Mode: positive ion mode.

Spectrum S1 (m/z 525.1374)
  335.1083=4
  421.1245=5
  439.1387=23 C24H23O8+ (CH3NaO3 lost)
  439.1988=5
  481.1465=100 C24H26NaO9+ (CO2 lost)
  525.1369=56 C25H26NaO11+ precursor
Assignment: Ion C25H26NaO11+, likely [M+Na]+ of C25H26O11; structure open. Retention 6.1 min.

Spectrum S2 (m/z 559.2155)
  185.0416=6 C6H10NaO5+
  201.0365=4 C6H10NaO6+
  244.0340=70 C11H9NaO5+•
  245.0418=25 C11H10NaO5+
  362.0964=9
  397.1618=100 C21H26NaO6+ (C6H10O5 lost)
  406.0866=52 C17H19NaO10+•
  407.0945=39 C17H20NaO10+ (C10H16O lost)
  559.2148=91 C27H36NaO11+ precursor
Assignment: Ion C27H36NaO11+, likely [M+Na]+ of C27H36O11; structure open. Retention 6.2 min.

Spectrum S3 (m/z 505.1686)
  82.8726=4
  85.0292=6 C4H5O2+
  95.0858=5 C7H11+
  107.0857=5 C8H11+
  127.0390=7 C6H7O3+
  145.0489=4 C6H9O4+
  147.0444=5 C9H7O2+
  187.2336=4
  203.1793=6 C15H23+
  204.1826=10
  336.3037=9
  336.3443=10
  401.1561=8 C20H26NaO7+ (C3H4O4 lost)
  419.1675=28 C20H28NaO8+ (C3H2O3 lost)
  461.1779=100 C22H30NaO9+ (CO2 lost)
  474.4930=5
  505.1676=90 C23H30NaO11+ precursor
Assignment: The ion is C23H30NaO11+. Retention 6.2 min.

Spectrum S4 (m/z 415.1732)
  193.1199=20 C10H18NaO2+
  244.0341=100 C11H9NaO5+•
  245.0418=23 C11H10NaO5+ (C10H18O2 lost)
  415.1722=98 C21H28NaO7+ precursor
Assignment: Ion C21H28NaO7+, likely [M+Na]+ of C21H28O7; structure open. Class: Coumarins and derivatives. Retention 6.2 min.
Chance of each structure for C21H28O7 [M+Na]+: CC(=CCOc1c(CCC(=O)O)c(O)cc2occc12)CCC(O)C(C)(C)O: 14% | COc1cc2ccc(=O)oc2c(OC)c1OCC=C(C)CCC(O)C(C)(C)O (in silico): 12% | Altissimacoumarin C, COc1cc2ccc(=O)oc2c(OC)c1OCC(O)C(C)(O)CCC=C(C)C: 5% | something else: 69%

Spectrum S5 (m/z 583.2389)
  109.0288=9 C6H5O2+
  127.0390=11 C6H7O3+
  147.0440=100 C9H7O2+
  165.0546=6 C9H9O3+
  395.0973=22 C18H19O10+ (C10H20O3 lost)
Assignment: The ion is C28H39O13+. Retention 6.3 min.

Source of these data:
Organism or sample type: Citrus hystrix
Acquired on: Orbitrap Fusion
Study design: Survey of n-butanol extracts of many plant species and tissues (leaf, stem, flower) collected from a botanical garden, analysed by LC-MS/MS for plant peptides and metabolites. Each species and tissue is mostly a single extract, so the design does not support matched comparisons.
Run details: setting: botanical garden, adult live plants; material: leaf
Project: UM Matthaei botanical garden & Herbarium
